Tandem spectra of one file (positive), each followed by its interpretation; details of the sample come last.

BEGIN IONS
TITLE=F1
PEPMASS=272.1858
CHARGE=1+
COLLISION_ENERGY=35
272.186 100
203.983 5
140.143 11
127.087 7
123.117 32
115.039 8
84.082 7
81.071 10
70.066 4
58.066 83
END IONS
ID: C14H26NO4+; most likely C14H25NO4 as [M+H]+. No structure assigned. Likely class: Fatty Acyls. Estimated probability 0.96. Observed at 3.8 min.
Chance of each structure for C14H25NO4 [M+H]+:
- 0.25 COC(=O)CCC(=O)OC1CC(C)(C)NC(C)(C)C1
- 0.23 CC1(C)CC(OC(=O)CCCC(=O)O)CC(C)(C)N1
- 0.04 CC(CC(=O)OC1CC(C)(C)NC(C)(C)C1)C(=O)O
- 0.48 none of these
Fragment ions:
- 58.066 C3H8N+
- 70.066 C4H8N+
- 81.071 C6H9+
- 84.082 C5H10N+
- 115.039 C5H7O3+
- 123.117 C9H15+
- 140.143 C9H18N+
- 272.186 C14H26NO4+ (precursor)

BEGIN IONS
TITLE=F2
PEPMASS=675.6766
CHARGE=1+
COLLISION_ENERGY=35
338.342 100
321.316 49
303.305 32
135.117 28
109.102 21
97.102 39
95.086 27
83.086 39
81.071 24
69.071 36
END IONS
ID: Composition C44H87N2O2+; not identified further. Likely class: Fatty Acyls. Estimated probability 0.99. Observed at 3.8 min.
Fragment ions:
- 69.071 C5H9+
- 81.071 C6H9+
- 83.086 C6H11+
- 95.086 C7H11+
- 97.102 C7H13+
- 109.102 C8H13+
- 135.117 C10H15+
- 303.305 C22H39+
- 321.316 C22H41O+
- 338.342 C22H44NO+

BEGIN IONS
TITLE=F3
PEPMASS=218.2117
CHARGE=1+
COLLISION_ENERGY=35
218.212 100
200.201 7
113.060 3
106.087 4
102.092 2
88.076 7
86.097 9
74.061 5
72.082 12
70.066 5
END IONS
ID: C12H28NO2+; most likely C12H27NO2 as [M+H]+. No structure assigned. Estimated probability 0.76. Observed at 3.8 min.
Chance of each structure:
- 0.11 2-[2-hydroxyethyl(octyl)amino]ethanol, CCCCCCCCN(CCO)CCO as [M+H]+
- 0.05 Dodecanoic acid, CCCCCCCCCCCC(=O)O as [M+NH4]+
- 0.84 none of these
Fragment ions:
- 70.066 C4H8N+
- 72.082 C4H10N+
- 74.061 C3H8NO+
- 86.097 C5H12N+
- 88.076 C4H10NO+
- 102.092 C5H12NO+
- 106.087 C4H12NO2+
- 200.201 C12H26NO+ (H2O lost)
- 218.212 C12H28NO2+ (precursor)

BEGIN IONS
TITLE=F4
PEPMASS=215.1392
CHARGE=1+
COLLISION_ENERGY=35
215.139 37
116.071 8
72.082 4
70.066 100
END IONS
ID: C10H18N2O3, seen as [M+H]+. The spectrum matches H-Pro-Val-OH, CC(C)C(NC(=O)C1CCCN1)C(=O)O (MSI level 2). Observed at 3.7 min.
Fragment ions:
- 70.066 C4H8N+ pyrrolinium (proline/pyrrolidine immonium)
- 72.082 C4H10N+ valine immonium
- 116.071 C5H10NO2+ from *NC(C(=O)O)C(C)C
- 215.139 C10H19N2O3+ (precursor)

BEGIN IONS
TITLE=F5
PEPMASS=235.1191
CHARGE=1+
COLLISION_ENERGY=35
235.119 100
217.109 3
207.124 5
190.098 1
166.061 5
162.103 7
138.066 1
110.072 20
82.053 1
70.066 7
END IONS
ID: Neutral formula C11H14N4O2 ([M+H]+); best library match Cyclo(his-pro), SMILES O=C1NC(Cc2cnc[nH]2)C(=O)N2CCCC12. Belongs to Carboxylic acids and derivatives. Observed at 3.9 min.
Fragment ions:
- 70.066 C4H8N+
- 110.072 C5H8N3+
- 138.066 C6H8N3O+ (C5H7NO lost)
- 162.103 C9H12N3+ (C2H3NO2 lost)
- 166.061 C7H8N3O2+ (C4H7N lost)
- 190.098 C10H12N3O+ (CH3NO lost)
- 207.124 C10H15N4O+ (CO lost)
- 217.109 C11H13N4O+ (H2O lost)
- 235.119 C11H15N4O2+ (precursor)

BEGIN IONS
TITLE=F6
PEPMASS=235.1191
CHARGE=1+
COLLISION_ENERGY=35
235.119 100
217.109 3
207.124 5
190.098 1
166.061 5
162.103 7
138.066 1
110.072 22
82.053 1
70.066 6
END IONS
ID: Cyclo(his-pro), C11H14N4O2, [M+H]+, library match (level 2). SMILES O=C1NC(Cc2cnc[nH]2)C(=O)N2CCCC12. Observed at 3.7 min.
Fragment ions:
- 70.066 C4H8N+
- 110.072 C5H8N3+
- 138.066 C6H8N3O+ (C5H7NO lost)
- 162.103 C9H12N3+ (C2H3NO2 lost)
- 166.061 C7H8N3O2+ (C4H7N lost)
- 190.098 C10H12N3O+ (CH3NO lost)
- 207.124 C10H15N4O+ (CO lost)
- 217.109 C11H13N4O+ (H2O lost)
- 235.119 C11H15N4O2+ (precursor)

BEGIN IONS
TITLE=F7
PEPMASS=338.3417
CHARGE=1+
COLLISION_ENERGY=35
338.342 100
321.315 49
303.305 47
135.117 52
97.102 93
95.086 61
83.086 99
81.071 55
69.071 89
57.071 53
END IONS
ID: Composition C22H44NO+; not identified further. Likely class: Fatty Acyls. Estimated probability 1.00. Observed at 3.7 min.
Fragment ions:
- 57.071 C4H9+
- 69.071 C5H9+
- 81.071 C6H9+
- 83.086 C6H11+
- 95.086 C7H11+
- 97.102 C7H13+
- 135.117 C10H15+
- 303.305 C22H39+ (H2O + NH3 lost)
- 321.315 C22H41O+ (NH3 lost)
- 338.342 C22H44NO+ (precursor)

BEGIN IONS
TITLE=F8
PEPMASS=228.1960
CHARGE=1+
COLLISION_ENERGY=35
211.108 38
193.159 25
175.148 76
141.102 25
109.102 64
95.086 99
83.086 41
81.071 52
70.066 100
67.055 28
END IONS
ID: Composition C13H26NO2+; not identified further. Estimated probability 0.99. Observed at 3.8 min.
Fragment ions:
- 67.055 C5H7+
- 81.071 C6H9+
- 83.086 C6H11+
- 95.086 C7H11+
- 109.102 C8H13+
- 175.148 C13H19+ (2 H2O + NH3 lost)
- 193.159 C13H21O+ (H2O + NH3 lost)

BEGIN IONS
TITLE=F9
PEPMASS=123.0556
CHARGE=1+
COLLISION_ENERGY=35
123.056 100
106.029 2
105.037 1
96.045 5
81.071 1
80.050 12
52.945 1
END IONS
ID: Composition C6H7N2O+; not identified further. Likely class: Pyridines and derivatives. Estimated probability 1.00. Observed at 3.7 min.
Fragment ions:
- 80.050 C5H6N+ (HNCO lost)
- 96.045 C5H6NO+ (HCN lost)
- 106.029 C6H4NO+ (NH3 lost)
- 123.056 C6H7N2O+ (precursor)

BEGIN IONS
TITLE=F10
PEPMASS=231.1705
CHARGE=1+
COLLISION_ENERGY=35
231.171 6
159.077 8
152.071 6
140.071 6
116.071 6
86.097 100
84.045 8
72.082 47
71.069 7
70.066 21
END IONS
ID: C11H23N2O3+; most likely C11H22N2O3 as [M+H]+. No structure assigned. Estimated probability 0.94. Observed at 3.7 min.
Fragment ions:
- 70.066 C4H8N+
- 72.082 C4H10N+
- 84.045 C4H6NO+
- 86.097 C5H12N+
- 116.071 C5H10NO2+
- 159.077 C6H11N2O3+ (C5H12 lost)
- 231.171 C11H23N2O3+ (precursor)

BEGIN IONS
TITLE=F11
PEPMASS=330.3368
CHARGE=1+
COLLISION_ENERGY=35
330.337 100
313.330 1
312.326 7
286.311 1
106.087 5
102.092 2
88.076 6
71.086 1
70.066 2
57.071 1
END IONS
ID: Level 3: related to the [M+H]+ ion of Lauryldiethanolamine, CCCCCCCCCCCCN(CCO)CCO, with +C4H8 (+56.0626 Da). Likely C20H43NO2, observed as [M+H]+. Suggests C4H8 more (longer chain). The link is tentative. Observed at 3.8 min.
Fragment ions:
- 57.071 C4H9+
- 70.066 C4H8N+
- 71.086 C5H11+
- 88.076 C4H10NO+
- 102.092 C5H12NO+
- 106.087 C4H12NO2+
- 286.311 C18H40NO+ (C2H4O lost)
- 312.326 C20H42NO+ (H2O lost)
- 330.337 C20H44NO2+ (precursor)

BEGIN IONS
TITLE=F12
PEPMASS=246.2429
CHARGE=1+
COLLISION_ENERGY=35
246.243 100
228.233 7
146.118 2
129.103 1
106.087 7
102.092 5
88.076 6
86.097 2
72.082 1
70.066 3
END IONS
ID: Composition C14H32NO2+; not identified further. Estimated probability 1.00. Observed at 3.8 min.
Fragment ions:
- 228.233 C14H30NO+ (H2O lost)
- 246.243 C14H32NO2+ (precursor)

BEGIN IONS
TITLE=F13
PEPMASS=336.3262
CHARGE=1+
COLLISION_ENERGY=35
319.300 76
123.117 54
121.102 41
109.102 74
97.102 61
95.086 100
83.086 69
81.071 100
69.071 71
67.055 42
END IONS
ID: C22H42NO+; most likely C22H41NO as [M+H]+. No structure assigned. Estimated probability 0.93. Observed at 3.9 min.
Fragment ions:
- 67.055 C5H7+
- 69.071 C5H9+
- 81.071 C6H9+
- 83.086 C6H11+
- 95.086 C7H11+
- 97.102 C7H13+
- 109.102 C8H13+
- 121.102 C9H13+
- 123.117 C9H15+
- 319.300 C22H39O+ (NH3 lost)

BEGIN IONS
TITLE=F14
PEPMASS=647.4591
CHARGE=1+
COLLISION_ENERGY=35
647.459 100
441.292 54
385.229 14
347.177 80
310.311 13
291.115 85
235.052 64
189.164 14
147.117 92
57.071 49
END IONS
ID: C42H64O3P+; most likely C42H63O3P as [M+H]+. No structure assigned. Likely class: Benzene and substituted derivatives. Estimated probability 0.93. Observed at 3.7 min.
Chance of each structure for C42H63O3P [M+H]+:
- 0.30 Irgafos 168, CC(C)(C)c1ccc(OP(Oc2ccc(C(C)(C)C)cc2C(C)(C)C)Oc2ccc(C(C)(C)C)cc2C(C)(C)C)c(C(C)(C)C)c1
- 0.07 tris(3,5-ditert-butylphenyl) phosphite, CC(C)(C)c1cc(OP(Oc2cc(C(C)(C)C)cc(C(C)(C)C)c2)Oc2cc(C(C)(C)C)cc(C(C)(C)C)c2)cc(C(C)(C)C)c1
- 0.63 none of these
Fragment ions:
- 57.071 C4H9+
- 147.117 C11H15+
- 189.164 C14H21+
- 235.052 C12H12O3P+
- 291.115 C16H20O3P+
- 347.177 C20H28O3P+
- 647.459 C42H64O3P+ (precursor)

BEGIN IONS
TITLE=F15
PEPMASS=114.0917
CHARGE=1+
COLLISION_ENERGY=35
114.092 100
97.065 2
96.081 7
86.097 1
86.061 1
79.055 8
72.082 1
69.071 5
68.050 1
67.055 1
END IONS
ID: Composition C6H12NO+; not identified further. Estimated probability 1.00. Observed at 3.8 min.
Fragment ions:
- 67.055 C5H7+ (CH5NO lost)
- 68.050 C4H6N+ (C2H6O lost)
- 69.071 C5H9+ (CH3NO lost)
- 72.082 C4H10N+ (C2H2O lost)
- 79.055 C6H7+ (H2O + NH3 lost)
- 86.061 C4H8NO+ (C2H4 lost)
- 86.097 C5H12N+ (CO lost)
- 96.081 C6H10N+ (H2O lost)
- 97.065 C6H9O+ (NH3 lost)
- 114.092 C6H12NO+ (precursor)

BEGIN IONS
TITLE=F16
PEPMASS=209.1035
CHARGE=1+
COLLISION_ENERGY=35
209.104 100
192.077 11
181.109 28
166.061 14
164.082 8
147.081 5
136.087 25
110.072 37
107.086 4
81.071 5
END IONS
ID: Composition C9H13N4O2+; not identified further. Likely class: Carboxylic acids and derivatives. Estimated probability 1.00. Observed at 3.8 min.
Fragment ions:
- 81.071 C6H9+
- 110.072 C5H8N3+ (C4H5NO2 lost)
- 136.087 C7H10N3+ (C2H3NO2 lost)
- 147.081 C8H9N3+•
- 164.082 C8H10N3O+ (CH3NO lost)
- 166.061 C7H8N3O2+ (C2H5N lost)
- 181.109 C8H13N4O+ (CO lost)
- 192.077 C9H10N3O2+ (NH3 lost)
- 209.104 C9H13N4O2+ (precursor)

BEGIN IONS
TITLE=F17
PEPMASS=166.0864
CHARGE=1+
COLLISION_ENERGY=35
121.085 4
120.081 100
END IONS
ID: Phenylalanine, C9H11NO2, [M+H]+, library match (level 2). SMILES c1cccc(CC(N)C(=O)O)c1. Observed at 3.7 min.
Fragment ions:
- 120.081 C8H10N+ (CH2O2 lost)

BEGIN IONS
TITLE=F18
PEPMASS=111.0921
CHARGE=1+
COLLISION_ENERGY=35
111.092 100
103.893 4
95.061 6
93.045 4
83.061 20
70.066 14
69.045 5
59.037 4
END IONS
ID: Composition C6H11N2+; not identified further. Estimated probability 0.98. Observed at 3.8 min.
Fragment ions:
- 69.045 C3H5N2+ (C3H6 lost)
- 70.066 C4H8N+ (C2H3N lost)
- 83.061 C4H7N2+ (C2H4 lost)
- 95.061 C5H7N2+ (CH4 lost)
- 111.092 C6H11N2+ (precursor)

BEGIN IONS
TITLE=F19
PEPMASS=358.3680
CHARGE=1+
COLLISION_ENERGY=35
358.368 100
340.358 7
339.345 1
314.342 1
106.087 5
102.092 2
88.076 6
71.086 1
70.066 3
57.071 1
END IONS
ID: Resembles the [M+H]+ spectrum of Lauryldiethanolamine (CCCCCCCCCCCCN(CCO)CCO, m/z 274.2741); the precursor differs by +C6H12. Likely C22H47NO2, observed as [M+H]+. Suggests C6H12 more (longer chain). The link is tentative. Observed at 3.8 min.
Fragment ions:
- 57.071 C4H9+
- 70.066 C4H8N+
- 71.086 C5H11+
- 88.076 C4H10NO+
- 102.092 C5H12NO+
- 106.087 C4H12NO2+
- 314.342 C20H44NO+ (C2H4O lost)
- 340.358 C22H46NO+ (H2O lost)
- 358.368 C22H48NO2+ (precursor)

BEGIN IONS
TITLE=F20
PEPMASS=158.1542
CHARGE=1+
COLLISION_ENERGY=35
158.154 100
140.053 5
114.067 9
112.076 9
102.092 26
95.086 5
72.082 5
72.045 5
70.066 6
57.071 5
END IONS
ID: Composition C9H20NO+; not identified further. Estimated probability 0.90. Observed at 3.8 min.
Fragment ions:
- 57.071 C4H9+
- 70.066 C4H8N+ (C5H12O lost)
- 72.045 C3H6NO+ (C6H14 lost)
- 72.082 C4H10N+ (C5H10O lost)
- 95.086 C7H11+ (C2H9NO lost)
- 102.092 C5H12NO+ (C4H8 lost)
- 158.154 C9H20NO+ (precursor)

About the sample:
Organism: Bacteroides thetaiotaomicron
MS platform: Thermo Q-Exactive HF
Study design: Stable isotope-resolved metabolomics of polyamine biosynthesis by gut microbes. Fecal microbes from healthy humans and mice, and single Bacteroides strains, were incubated anaerobically with 13C-labelled inulin. Human and mouse microbiomes are compared.
Material: microbial cells
Method: HILIC-HRMS
Strain: ATCC 29148
Treatment: 13C-labelled inulin tracer
Time: 24 h
Data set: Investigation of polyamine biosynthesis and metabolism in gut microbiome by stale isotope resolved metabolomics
